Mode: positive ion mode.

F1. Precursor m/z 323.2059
strong (>30%): 59.0494 [C3H7O+] 131.0702 [C6H11O3+]
medium (5-30%): 103.0753 117.0909 [C6H13O2+]
weak (<5%): 85.0647 115.0752 [C6H11O2+] 132.0734 305.1747
Result: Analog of PPG (5) (CC(O)COC(C)COC(C)COC(C)COC(C)CO); mass difference +13.9793, +O -H2. So [M+H]+ of C15H30O7. The formula is firmer than the structure. tR 3.7 min.

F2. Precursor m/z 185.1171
strong (>30%): 69.0699 [C5H9+] 81.0698 [C6H9+] 93.0698 [C7H9+ loss of C3H8O3] 121.1011 [C9H13+ loss of CH2O2 + H2O] 139.1116 [C9H15O+ loss of CH2O2] 167.1065 [C10H15O2+ loss of H2O] 185.1171 [C10H17O3+ (precursor)]
medium (5-30%): 55.0545 [C4H7+] 67.0543 [C5H7+] 71.0491 [C4H7O+] 79.0542 [C6H7+] 83.0491 [C5H7O+] 84.9596 85.0284 [C4H5O2+] 85.0647 [C5H9O+] 87.0440 [C4H7O2+ loss of C6H10O] 95.0854 [C7H11+ loss of C3H6O3] 97.0647 [C6H9O+ loss of C4H8O2] 97.1011 [C7H13+ loss of C3H4O3] 99.0803 [C6H11O+ loss of C4H6O2] 101.0597 [C5H9O2+ loss of C5H8O] 107.0854 [C8H11+ loss of C2H6O3] 111.0440 [C6H7O2+ loss of C4H10O] 122.1045 123.0803 [C8H11O+ loss of C2H6O2] 123.1167 [C9H15+ loss of CH2O3] 125.0596 [C7H9O2+ loss of C3H8O] 125.0960 [C8H13O+ loss of C2H4O2] 129.0545 [C6H9O3+ loss of C4H8] 131.0854 [C10H11+ loss of 3 H2O] 139.0755 [C8H11O2+ loss of C2H6O] 143.0702 [C7H11O3+ loss of C3H6] 149.0959 [C10H13O+ loss of 2 H2O] 153.0544 154.0623 168.1109
Result: The ion is C10H17O3+. tR 4.0 min.

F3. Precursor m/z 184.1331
strong (>30%): 97.1011 [C7H13+ loss of C3H5NO2] 121.1010 [C9H13+ loss of CH5NO2] 138.1275 [C9H16N+ loss of CH2O2] 139.1115 [C9H15O+ loss of CH3NO] 184.1329 [C10H18NO2+ (precursor)]
medium (5-30%): 55.0545 [C4H7+] 57.0701 [C4H9+] 67.0542 [C5H7+] 69.0699 [C5H9+] 71.0491 [C4H7O+] 79.0541 [C6H7+] 81.0698 [C6H9+] 83.0490 [C5H7O+] 85.0646 [C5H9O+ loss of C5H9NO] 86.0599 [C4H8NO+ loss of C6H10O] 93.0697 [C7H9+ loss of C3H9NO2] 95.0854 [C7H11+ loss of C3H7NO2] 97.0647 [C6H9O+ loss of C4H9NO] 100.0755 [C5H10NO+ loss of C5H8O] 101.0596 [C5H9O2+ loss of C5H9N] 107.0854 [C8H11+ loss of C2H7NO2] 111.0439 [C6H7O2+ loss of C4H11N] 111.1167 [C8H15+ loss of C2H3NO2] 122.1043 123.0803 [C8H11O+ loss of C2H7NO] 123.1166 [C9H15+ loss of CH3NO2] 125.0595 [C7H9O2+ loss of C3H9N] 125.0959 [C8H13O+ loss of C2H5NO] 129.0544 131.0853 [C10H11+ loss of 2 H2O + NH3] 149.0959 [C10H13O+ loss of H2O + NH3] 153.0545 156.1381 [C9H18NO+ loss of CO] 166.1220 [C10H16NO+ loss of H2O] 167.1065 [C10H15O2+ loss of NH3]
weak (<5%): 114.1275 [C7H16N+ loss of C3H2O2]
Result: The ion is C10H18NO2+. tR 3.3 min.

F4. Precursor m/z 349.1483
strong (>30%): 101.0596 [C5H9O2+] 111.0439 [C6H7O2+] 129.0545 [C6H9O3+] 185.0807 [C9H13O4+] 203.0912 [C9H15O5+] 215.1275 [C11H19O4+] 331.1381 [C15H23O8+ loss of H2O]
medium (5-30%): 55.0545 [C4H7+] 83.0490 [C5H7O+] 123.0803 [C8H11O+] 147.0650 [C6H11O4+] 186.0841 204.0947 216.1311 332.1422
weak (<5%): 57.0337 91.0541 99.0440 [C5H7O2+] 113.0596 125.0959 143.0703 167.0702 187.0966 [C9H15O4+] 217.1059 [C10H17O5+] 315.1428
Result: Formula only (level 4): ion C15H25O9+; adduct uncertain. tR 3.2 min.

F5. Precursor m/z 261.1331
strong (>30%): 115.0752 [C6H11O2+]
medium (5-30%): 69.0699 [C5H9+] 97.0647 [C6H9O+] 101.0596 [C5H9O2+] 111.0439 [C6H7O2+] 129.0544 [C6H9O3+] 261.1306 [C12H21O6+ (precursor)]
weak (<5%): 73.0647 [C4H9O+] 147.0649
Result: C12H21O6+; most likely C12H20O6 as [M+H]+. No structure assigned. tR 3.7 min.
Possible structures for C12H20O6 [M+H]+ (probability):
- 6-(5-carboxypentoxy)-6-oxohexanoic acid, O=C(O)CCCCCOC(=O)CCCCC(=O)O: 0.14
- none of these: 0.86

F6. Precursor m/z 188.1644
strong (>30%): 69.0699 [C5H9+] 81.0698 [C6H9+] 83.0854 [C6H11+] 95.0854 [C7H11+ loss of C3H11NO2] 97.0648 [C6H9O+ loss of C4H13NO] 97.1011 107.0854 [C8H11+ loss of C2H11NO2] 125.0960 135.1167 [C10H15+ loss of 2 H2O + NH3] 153.1272 [C10H17O+ loss of H2O + NH3]
medium (5-30%): 55.0545 [C4H7+] 57.0337 [C3H5O+] 57.0701 [C4H9+] 67.0543 [C5H7+] 71.0491 [C4H7O+] 79.0541 [C6H7+] 83.0490 [C5H7O+] 85.0647 [C5H9O+] 87.0440 [C4H7O2+] 93.0698 [C7H9+ loss of C3H13NO2] 100.0756 [C5H10NO+ loss of C5H12O] 105.0698 109.1011 [C8H13+ loss of C2H9NO2] 111.0804 [C7H11O+ loss of C3H11NO] 111.1168 [C8H15+ loss of C2H7NO2] 114.0912 [C6H12NO+ loss of C4H10O] 115.0391 123.0803 133.1012 135.0805 153.0911 161.0958 166.0288 170.1173 170.1537 188.1644 [C10H22NO2+ (precursor)]
Result: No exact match. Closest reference: 10-Hydroxydecanoic acid, O=C(O)CCCCCCCCCO ([M+H]+ 189.1485), shifted by -0.9840 (+HN -O). That gives C10H21NO2 ([M+H]+). The link is tentative. tR 3.4 min.

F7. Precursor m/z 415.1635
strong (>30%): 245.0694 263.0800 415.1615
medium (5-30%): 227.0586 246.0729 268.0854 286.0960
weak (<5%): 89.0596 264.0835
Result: No annotation. tR 3.5 min.

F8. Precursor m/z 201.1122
strong (>30%): 119.0854 [C9H11+ loss of CH6O4] 137.0960 [C9H13O+ loss of CH2O2 + H2O] 201.1117 [C10H17O4+ (precursor)]
medium (5-30%): 67.0543 [C5H7+] 71.0491 [C4H7O+] 81.0698 [C6H9+] 83.0854 [C6H11+] 91.0541 [C7H7+] 93.0698 [C7H9+] 95.0854 [C7H11+] 101.0233 [C4H5O3+] 109.1011 [C8H13+ loss of C2H4O4] 138.0993 147.0803 [C10H11O+ loss of 3 H2O] 155.1064 [C9H15O2+ loss of CH2O2] 165.0909 [C10H13O2+ loss of 2 H2O] 173.1170 [C9H17O3+ loss of CO] 183.1016 [C10H15O3+ loss of H2O] 184.1328
weak (<5%): 85.0647 [C5H9O+] 111.0804 120.0887 123.0802 139.0752 140.1068 147.1167
Result: The ion is C10H17O4+. Possibly formed in the source. tR 3.2 min.

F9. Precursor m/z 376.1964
strong (>30%): 111.0804 [C7H11O+] 139.0752 [C8H11O2+] 142.0861 [C7H12NO2+] 156.1017 [C8H14NO2+] 174.1123 [C8H16NO3+] 185.0807 [C9H13O4+] 203.0912 [C9H15O5+] 230.1385 [C11H20NO4+] 358.1859 [C17H28NO7+ loss of H2O]
medium (5-30%): 69.0700 [C5H9+] 81.0698 [C6H9+] 83.0491 [C5H7O+] 83.0854 [C6H11+] 89.0596 [C4H9O2+] 93.0698 [C7H9+] 95.0854 [C7H11+] 97.0647 [C6H9O+] 99.0440 [C5H7O2+] 101.0597 [C5H9O2+] 111.0440 [C6H7O2+] 114.0913 [C6H12NO+] 125.0596 [C7H9O2+] 128.1069 [C7H14NO+] 129.0544 [C6H9O3+] 133.0857 [C6H13O3+] 138.0911 [C8H12NO+] 143.0701 [C7H11O3+] 157.0861 [C8H13O3+] 175.0963 [C8H15O4+] 177.0908 [C11H13O2+] 193.0859 [C11H13O3+] 199.0961 [C10H15O4+] 213.1113 [C11H17O4+] 217.1064 [C10H17O5+] 272.2218 359.1901
Result: The ion is C17H30NO8+. tR 3.4 min.

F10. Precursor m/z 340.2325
strong (>30%): 59.0494 [C3H7O+] 131.0702 [C6H11O3+]
medium (5-30%): 89.0596 [C4H9O2+] 95.0854 [C7H11+] 101.0596 [C5H9O2+] 103.0752 [C5H11O2+] 111.0804 [C7H11O+] 117.0909 [C6H13O2+] 189.1120 299.0566 323.2082
weak (<5%): 81.0698 [C6H9+] 85.0647 [C5H9O+] 87.0440 [C4H7O2+] 93.0698 95.0490 [C6H7O+] 97.0646 [C6H9O+] 99.0440 [C5H7O2+] 107.0853 109.0647 [C7H9O+] 121.1010 123.0802 [C8H11O+] 125.0960 [C8H13O+] 132.0736 133.0857 135.0805 141.0909 149.0958 153.0909 [C9H13O2+]
Result: C15H34NO7+; most likely C15H30O7 as [M+NH4]+. No structure assigned. tR 3.7 min.
Possible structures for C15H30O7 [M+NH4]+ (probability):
- CC(O)COC(C)COC(C)COC(C)COC(C)C(=O)O (in silico): 0.17
- none of these: 0.83

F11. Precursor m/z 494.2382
strong (>30%): 279.1376 297.1482 [C19H21O3+]
medium (5-30%): 85.0283 [C4H5O2+] 99.0804 [C6H11O+] 211.0752 [C14H11O2+] 223.0752 [C15H11O2+] 237.0907 [C16H13O2+] 251.1064 [C17H15O2+] 261.1271 [C19H17O+] 280.1410 298.1516
weak (<5%): 89.0596 [C4H9O2+] 197.0597 199.0754 213.0911 [C14H13O2+] 225.0907 [C15H13O2+] 494.2436 [C25H36NO9+ (precursor)]
Result: C25H36NO9+; most likely C25H32O9 as [M+NH4]+. No structure assigned. tR 3.7 min.

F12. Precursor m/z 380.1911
strong (>30%): 143.0701 [C7H11O3+] 175.0964 [C8H15O4+] 185.0807 [C9H13O4+] 199.0963 [C10H15O4+] 213.1117 [C11H17O4+] 217.1066 [C10H17O5+] 231.1222 [C11H19O5+] 345.1537 [C16H25O8+ loss of H2O + NH3]
medium (5-30%): 55.0544 [C4H7+] 57.0337 [C3H5O+] 69.0699 [C5H9+] 83.0490 [C5H7O+] 83.0854 [C6H11+] 87.0440 [C4H7O2+] 89.0596 [C4H9O2+] 95.0490 [C6H7O+] 97.0647 [C6H9O+] 99.0439 [C5H7O2+] 101.0597 [C5H9O2+] 109.0648 [C7H9O+] 111.0439 [C6H7O2+] 111.0803 [C7H11O+] 115.0388 [C5H7O3+] 115.0752 [C6H11O2+] 123.0803 [C8H11O+] 125.0596 [C7H9O2+] 129.0544 [C6H9O3+] 133.0857 [C6H13O3+] 139.0752 [C8H11O2+] 147.0648 [C6H11O4+] 157.0858 [C8H13O3+] 161.0809 [C7H13O4+] 189.0756 [C8H13O5+] 203.0911 [C9H15O5+] 248.1396 346.1571
Result: C16H30NO9+; most likely C16H26O9 as [M+NH4]+. No structure assigned. tR 3.6 min.

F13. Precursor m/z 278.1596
strong (>30%): 115.0752 [C6H11O2+]
medium (5-30%): 69.0699 [C5H9+] 97.0647 [C6H9O+] 101.0596 [C5H9O2+] 225.0909
weak (<5%): 99.0803 111.0439 116.0785 129.0544 [C6H9O3+] 147.0649 211.0750 237.0907
Result: C12H24NO6+; most likely C12H20O6 as [M+NH4]+. No structure assigned. tR 3.7 min.
Possible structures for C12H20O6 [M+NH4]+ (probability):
- 6-(5-carboxypentoxy)-6-oxohexanoic acid, O=C(O)CCCCCOC(=O)CCCCC(=O)O: 0.21
- 2-hydroxy-2-(3-hydroxypentyl)-1,3-dioxonane-4,9-dione, CCC(O)CCC1(O)OC(=O)CCCCC(=O)O1: 0.05
- 2-hydroxy-2-(5-hydroxypentan-2-yl)-1,3-dioxonane-4,9-dione, CC(CCCO)C1(O)OC(=O)CCCCC(=O)O1: 0.03
- none of these: 0.71

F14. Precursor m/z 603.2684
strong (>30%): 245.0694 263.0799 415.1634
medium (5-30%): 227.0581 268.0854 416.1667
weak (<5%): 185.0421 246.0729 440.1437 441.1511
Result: Unassigned. tR 3.5 min.

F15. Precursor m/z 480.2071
strong (>30%): 111.0439 [C6H7O2+] 129.0544 [C6H9O3+] 185.0807 [C9H13O4+] 203.0912 [C9H15O5+] 317.1226 [C14H21O8+] 331.1382 [C15H23O8+]
medium (5-30%): 87.0440 [C4H7O2+] 101.0596 [C5H9O2+] 115.0388 [C5H7O3+] 147.0650 [C6H11O4+] 171.0650 [C8H11O4+] 189.0756 [C8H13O5+] 318.1263 332.1414
weak (<5%): 55.0545 83.0490 [C5H7O+] 89.0596 137.0596 204.0946 245.1376 [C12H21O5+] 313.1283 [C15H21O7+]
Result: C20H34NO12+; most likely C20H30O12 as [M+NH4]+. No structure assigned. tR 3.9 min.

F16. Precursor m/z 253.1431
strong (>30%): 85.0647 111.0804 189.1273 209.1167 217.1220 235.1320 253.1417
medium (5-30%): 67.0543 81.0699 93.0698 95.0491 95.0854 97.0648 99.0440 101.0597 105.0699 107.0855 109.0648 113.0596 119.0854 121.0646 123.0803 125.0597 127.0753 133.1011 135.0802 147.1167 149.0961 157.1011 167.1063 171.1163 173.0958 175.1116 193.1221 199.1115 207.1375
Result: No confident match or formula. tR 3.4 min.

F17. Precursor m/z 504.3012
strong (>30%): 73.0284 [C3H5O2+] 89.0596 [C4H9O2+] 133.0858 [C6H13O3+]
medium (5-30%): 87.0440 [C4H7O2+] 109.1011 [C8H13+] 135.1167 [C10H15+] 175.1480 [C13H19+] 177.1120 [C8H17O4+] 193.1586 [C13H21O+] 205.1068 [C9H17O5+] 211.1691 [C13H23O2+] 459.2800 [C20H43O11+ loss of CH3NO] 487.2753 [C21H43O12+ loss of NH3]
weak (<5%): 86.0963 99.0440 117.0544 [C5H9O3+] 119.0854 [C9H11+] 221.1379
Result: C21H46NO12+; most likely C21H42O12 as [M+NH4]+. No structure assigned. tR 3.3 min.

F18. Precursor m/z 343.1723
strong (>30%): 343.1723 [C15H28NaO7+ (precursor)]
medium (5-30%): 181.0493 [C9H9O4+]
weak (<5%): 67.0543 [C5H7+] 69.0699 [C5H9+] 71.0492 [C4H7O+] 81.0334 [C5H5O+] 81.0698 [C6H9+] 83.0490 [C5H7O+] 83.0854 [C6H11+] 85.0284 [C4H5O2+] 85.0647 [C5H9O+] 93.0698 [C7H9+] 95.0490 [C6H7O+] 95.0854 [C7H11+] 97.0647 [C6H9O+] 99.0440 [C5H7O2+] 101.0596 [C5H9O2+] 105.0335 [C7H5O+] 107.0854 [C8H11+] 109.0647 [C7H9O+] 109.1011 [C8H13+] 111.0440 [C6H7O2+] 111.0803 [C7H11O+] 123.0802 [C8H11O+] 125.0960 [C8H13O+] 129.0546 [C6H9O3+] 137.0595 [C8H9O2+] 140.0467 141.0908 [C8H13O2+] 143.0702 [C7H11O3+] 155.0700 [C8H11O3+] 163.0752 [C10H11O2+] 175.0965 [C8H15O4+] 182.0527 267.1949 325.0905
Result: C15H28NaO7+; most likely C15H28O7 as [M+Na]+. No structure assigned. This ion alone may not settle the call. tR 3.9 min.

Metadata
Source given for the study: built environment
Mass spectrometer: Q Exactive
Study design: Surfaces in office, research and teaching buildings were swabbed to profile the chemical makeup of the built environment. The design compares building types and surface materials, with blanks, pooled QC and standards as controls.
Sample metadata: extract: 50% ethanol; setting: office building; surface location: stair_handrail; method: C18 positive ESI Q Exactive Plus; material: metal surface swab
Study: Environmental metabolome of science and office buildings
